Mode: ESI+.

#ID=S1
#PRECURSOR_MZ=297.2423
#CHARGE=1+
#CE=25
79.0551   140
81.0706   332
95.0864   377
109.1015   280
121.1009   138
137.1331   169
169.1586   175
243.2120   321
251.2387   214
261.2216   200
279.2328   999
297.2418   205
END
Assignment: The ion is C18H33O3+. RT 4.8 min.
Peak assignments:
m/z 79.0551 C6H7+
m/z 81.0706 C6H9+
m/z 95.0864 C7H11+
m/z 109.1015 C8H13+
m/z 121.1009 C9H13+
m/z 137.1331 C10H17+
m/z 243.2120 C18H27+ (loss of 3 H2O)
m/z 251.2387 C17H31O+ (loss of CH2O2)
m/z 279.2328 C18H31O2+ (loss of H2O)
m/z 297.2418 C18H33O3+ precursor

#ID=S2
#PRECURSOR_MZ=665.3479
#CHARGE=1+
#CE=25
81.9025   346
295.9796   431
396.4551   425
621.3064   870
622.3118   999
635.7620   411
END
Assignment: Unassigned. RT 4.8 min.

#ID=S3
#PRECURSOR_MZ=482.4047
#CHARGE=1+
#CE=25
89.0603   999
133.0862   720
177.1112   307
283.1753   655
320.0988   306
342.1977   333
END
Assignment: Ion C25H56NO7+, likely [M+NH4]+ of C25H52O7; structure open. Likely class: Organooxygen compounds. RT 4.9 min.
Structure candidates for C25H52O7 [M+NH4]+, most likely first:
CCCCCCCCCCCCCOCCOCCOCCOCCOCCOCCO (28%)
CCCCCCCCCCCC(C)OCCOCCOCCOCCOCCOCCO (in silico) (6%)
not listed (66%)

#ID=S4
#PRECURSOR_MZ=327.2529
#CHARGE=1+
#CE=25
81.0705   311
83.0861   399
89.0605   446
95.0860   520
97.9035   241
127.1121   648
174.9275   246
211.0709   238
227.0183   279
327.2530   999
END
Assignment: The ion is C19H35O4+. RT 4.9 min.
Structure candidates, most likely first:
bempedoic acid, CC(C)(CCCCCC(O)CCCCCC(C)(C)C(=O)O)C(=O)O as [M+H-H2O]+ (30%)
1,2-dihydroxyheptadec-16-yn-4-yl acetate, C#CCCCCCCCCCCCC(CC(O)CO)OC(C)=O as [M+H]+ (6%)
Avocadyne Acetate, C#CCCCCCCCCCCCC(O)CC(O)COC(C)=O as [M+H]+ (5%)
Avocadyne 2-acetate, C#CCCCCCCCCCCCC(O)CC(CO)OC(C)=O as [M+H]+ (4%)
not listed (55%)
Peak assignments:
m/z 81.0705 C6H9+
m/z 83.0861 C6H11+
m/z 95.0860 C7H11+
m/z 127.1121 C8H15O+
m/z 327.2530 C19H35O4+ precursor

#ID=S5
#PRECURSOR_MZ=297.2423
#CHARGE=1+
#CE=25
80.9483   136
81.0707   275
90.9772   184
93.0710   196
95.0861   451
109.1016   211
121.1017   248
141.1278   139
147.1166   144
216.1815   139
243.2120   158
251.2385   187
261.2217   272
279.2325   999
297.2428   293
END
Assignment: The ion is C18H33O3+. RT 5.0 min.
Peak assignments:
m/z 81.0707 C6H9+
m/z 93.0710 C7H9+
m/z 95.0861 C7H11+
m/z 109.1016 C8H13+
m/z 121.1017 C9H13+
m/z 141.1278 C9H17O+
m/z 243.2120 C18H27+ (loss of 3 H2O)
m/z 251.2385 C17H31O+ (loss of CH2O2)
m/z 279.2325 C18H31O2+ (loss of H2O)
m/z 297.2428 C18H33O3+ precursor

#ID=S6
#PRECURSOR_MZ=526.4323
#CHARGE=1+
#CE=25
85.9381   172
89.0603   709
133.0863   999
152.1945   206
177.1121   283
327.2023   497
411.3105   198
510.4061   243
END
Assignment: Ion C27H60NO8+, likely [M+NH4]+ of C27H56O8; structure open. RT 5.2 min.
Structure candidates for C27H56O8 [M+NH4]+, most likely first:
CCCCCCCCCCCCCOCCOCCOCCOCCOCCOCCOCCO (19%)
CCCCCCCCCCCC(C)OCCOCCOCCOCCOCCOCCOCCO (in silico) (10%)
not listed (71%)
Peak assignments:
m/z 327.2023 C14H31O8+

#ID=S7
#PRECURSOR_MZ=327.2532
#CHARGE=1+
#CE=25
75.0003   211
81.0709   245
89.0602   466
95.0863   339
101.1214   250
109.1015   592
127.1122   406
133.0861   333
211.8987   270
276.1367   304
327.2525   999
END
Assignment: The ion is C19H35O4+. RT 5.2 min.
Peak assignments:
m/z 81.0709 C6H9+
m/z 95.0863 C7H11+
m/z 109.1015 C8H13+
m/z 127.1122 C8H15O+
m/z 327.2525 C19H35O4+ precursor

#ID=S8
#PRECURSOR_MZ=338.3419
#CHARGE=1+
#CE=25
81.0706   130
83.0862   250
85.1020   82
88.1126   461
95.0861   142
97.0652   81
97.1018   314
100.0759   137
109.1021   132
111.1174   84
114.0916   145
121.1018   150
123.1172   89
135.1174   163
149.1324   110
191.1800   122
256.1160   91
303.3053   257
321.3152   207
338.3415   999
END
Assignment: Formula only (level 4): C22H43NO, [M+H]+. RT 5.4 min.
Peak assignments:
m/z 81.0706 C6H9+
m/z 83.0862 C6H11+
m/z 85.1020 C6H13+
m/z 88.1126 C5H14N+
m/z 95.0861 C7H11+
m/z 97.0652 C6H9O+
m/z 97.1018 C7H13+
m/z 100.0759 C5H10NO+
m/z 109.1021 C8H13+
m/z 111.1174 C8H15+
m/z 114.0916 C6H12NO+
m/z 121.1018 C9H13+
m/z 123.1172 C9H15+
m/z 135.1174 C10H15+
m/z 149.1324 C11H17+
m/z 303.3053 C22H39+ (loss of H2O + NH3)
m/z 338.3415 C22H44NO+ precursor

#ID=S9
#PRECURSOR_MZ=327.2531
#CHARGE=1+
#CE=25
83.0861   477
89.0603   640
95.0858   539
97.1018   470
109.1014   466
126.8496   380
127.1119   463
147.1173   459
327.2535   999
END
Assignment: The ion is C19H35O4+. RT 5.4 min.
Peak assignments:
m/z 83.0861 C6H11+
m/z 95.0858 C7H11+
m/z 97.1018 C7H13+
m/z 109.1014 C8H13+
m/z 127.1119 C8H15O+
m/z 147.1173 C11H15+
m/z 327.2535 C19H35O4+ precursor

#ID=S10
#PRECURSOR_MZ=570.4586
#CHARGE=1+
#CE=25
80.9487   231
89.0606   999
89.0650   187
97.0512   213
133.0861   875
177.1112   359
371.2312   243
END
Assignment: Ion C29H64NO9+, likely [M+NH4]+ of C29H60O9; structure open. Likely class: Organooxygen compounds. RT 5.4 min.
Structure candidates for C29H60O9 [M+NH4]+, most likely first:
CCCCCCCCCCCC(C)OCCOCCOCCOCCOCCOCCOCCOCCO (26%)
CCCCCCCCCCCCCOCCOCCOCCOCCOCCOCCOCCOCCO (14%)
CCCCCCCCCCC(CC)OCCOCCOCCOCCOCCOCCOCCOCCO (in silico) (4%)
CCCCCCC(CCCCCC)OCCOCCOCCOCCOCCOCCOCCOCCO (in silico) (3%)
not listed (53%)
Peak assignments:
m/z 89.0606 C4H9O2+
m/z 133.0861 C6H13O3+

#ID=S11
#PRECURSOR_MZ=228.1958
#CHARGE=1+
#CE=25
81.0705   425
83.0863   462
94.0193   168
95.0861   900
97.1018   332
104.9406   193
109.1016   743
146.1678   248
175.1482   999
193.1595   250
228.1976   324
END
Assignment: The ion is C13H26NO2+. RT 5.6 min.
Peak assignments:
m/z 81.0705 C6H9+
m/z 83.0863 C6H11+
m/z 95.0861 C7H11+
m/z 97.1018 C7H13+
m/z 109.1016 C8H13+
m/z 175.1482 C13H19+ (loss of 2 H2O + NH3)
m/z 193.1595 C13H21O+ (loss of H2O + NH3)
m/z 228.1976 C13H26NO2+ precursor

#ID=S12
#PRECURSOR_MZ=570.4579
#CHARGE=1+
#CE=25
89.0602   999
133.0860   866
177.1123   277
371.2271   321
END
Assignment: Ion C29H64NO9+, likely [M+NH4]+ of C29H60O9; structure open. Likely class: Organooxygen compounds. RT 5.6 min.
Structure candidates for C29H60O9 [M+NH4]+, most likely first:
CCCCCCCCCCCC(C)OCCOCCOCCOCCOCCOCCOCCOCCO (26%)
CCCCCCCCCCCCCOCCOCCOCCOCCOCCOCCOCCOCCO (14%)
CCCCCCCCCCC(CC)OCCOCCOCCOCCOCCOCCOCCOCCO (in silico) (4%)
CCCCCCC(CCCCCC)OCCOCCOCCOCCOCCOCCOCCOCCO (in silico) (3%)
not listed (53%)
Peak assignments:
m/z 89.0602 C4H9O2+
m/z 133.0860 C6H13O3+
m/z 177.1123 C8H17O4+

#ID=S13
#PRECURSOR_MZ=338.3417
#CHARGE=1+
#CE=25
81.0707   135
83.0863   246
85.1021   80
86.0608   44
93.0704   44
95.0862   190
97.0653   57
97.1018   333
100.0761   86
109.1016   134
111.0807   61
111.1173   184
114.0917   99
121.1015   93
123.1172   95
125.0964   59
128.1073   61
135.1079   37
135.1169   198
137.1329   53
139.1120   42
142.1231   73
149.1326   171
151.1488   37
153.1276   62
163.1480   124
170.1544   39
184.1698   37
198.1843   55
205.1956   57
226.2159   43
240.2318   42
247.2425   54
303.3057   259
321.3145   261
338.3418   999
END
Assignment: Ion C22H44NO+, likely [M+H]+ of C22H43NO; structure open. RT 5.6 min.
Peak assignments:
m/z 81.0707 C6H9+
m/z 83.0863 C6H11+
m/z 85.1021 C6H13+
m/z 86.0608 C4H8NO+
m/z 93.0704 C7H9+
m/z 95.0862 C7H11+
m/z 97.0653 C6H9O+
m/z 97.1018 C7H13+
m/z 100.0761 C5H10NO+
m/z 109.1016 C8H13+
m/z 111.0807 C7H11O+
m/z 111.1173 C8H15+
m/z 114.0917 C6H12NO+
m/z 121.1015 C9H13+
m/z 123.1172 C9H15+
m/z 125.0964 C8H13O+
m/z 128.1073 C7H14NO+
m/z 135.1169 C10H15+
m/z 137.1329 C10H17+
m/z 139.1120 C9H15O+
m/z 142.1231 C8H16NO+
m/z 149.1326 C11H17+
m/z 151.1488 C11H19+
m/z 153.1276 C10H17O+
m/z 170.1544 C10H20NO+
m/z 184.1698 C11H22NO+
m/z 303.3057 C22H39+ (loss of H2O + NH3)
m/z 338.3418 C22H44NO+ precursor

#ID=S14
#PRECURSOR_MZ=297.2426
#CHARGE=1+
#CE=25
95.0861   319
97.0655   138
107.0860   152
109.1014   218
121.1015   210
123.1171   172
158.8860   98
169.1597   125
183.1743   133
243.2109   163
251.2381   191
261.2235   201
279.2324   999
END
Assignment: The ion is C18H33O3+. RT 5.8 min.
Peak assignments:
m/z 95.0861 C7H11+
m/z 97.0655 C6H9O+
m/z 107.0860 C8H11+
m/z 109.1014 C8H13+
m/z 121.1015 C9H13+
m/z 123.1171 C9H15+
m/z 169.1597 C11H21O+
m/z 251.2381 C17H31O+ (loss of CH2O2)
m/z 261.2235 C18H29O+ (loss of 2 H2O)
m/z 279.2324 C18H31O2+ (loss of H2O)

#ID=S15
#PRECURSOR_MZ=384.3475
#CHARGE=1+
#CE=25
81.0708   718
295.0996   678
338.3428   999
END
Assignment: The ion is C23H46NO3+. RT 5.8 min.
Peak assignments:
m/z 81.0708 C6H9+
m/z 338.3428 C22H44NO+ (loss of CH2O2)

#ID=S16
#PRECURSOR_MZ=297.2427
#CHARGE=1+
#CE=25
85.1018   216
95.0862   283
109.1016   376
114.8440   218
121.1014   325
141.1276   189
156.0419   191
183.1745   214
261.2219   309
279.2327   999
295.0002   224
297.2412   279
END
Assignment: The ion is C18H33O3+. RT 6.2 min.
Peak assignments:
m/z 85.1018 C6H13+
m/z 95.0862 C7H11+
m/z 109.1016 C8H13+
m/z 121.1014 C9H13+
m/z 141.1276 C9H17O+
m/z 183.1745 C12H23O+
m/z 261.2219 C18H29O+ (loss of 2 H2O)
m/z 279.2327 C18H31O2+ (loss of H2O)
m/z 297.2412 C18H33O3+ precursor

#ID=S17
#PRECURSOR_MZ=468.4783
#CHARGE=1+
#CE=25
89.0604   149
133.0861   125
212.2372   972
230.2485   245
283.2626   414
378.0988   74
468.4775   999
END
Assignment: Unknown. RT 6.2 min.

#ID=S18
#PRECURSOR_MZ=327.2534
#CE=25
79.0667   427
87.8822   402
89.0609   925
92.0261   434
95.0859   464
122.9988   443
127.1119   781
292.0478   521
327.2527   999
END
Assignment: No confident match or formula. RT 6.2 min.

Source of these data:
Sample origin: Homo sapiens
Instrument: Thermo Q Exactive Orbitrap
This injection: blank injection
Sample: strain: RCC4; extract: methanol-chloroform lipid extraction; material: renal cancer cells; medium: DMEM with 10% fetal bovine serum; genotype: control shRNA (shNC); method: positive ion mode
Study: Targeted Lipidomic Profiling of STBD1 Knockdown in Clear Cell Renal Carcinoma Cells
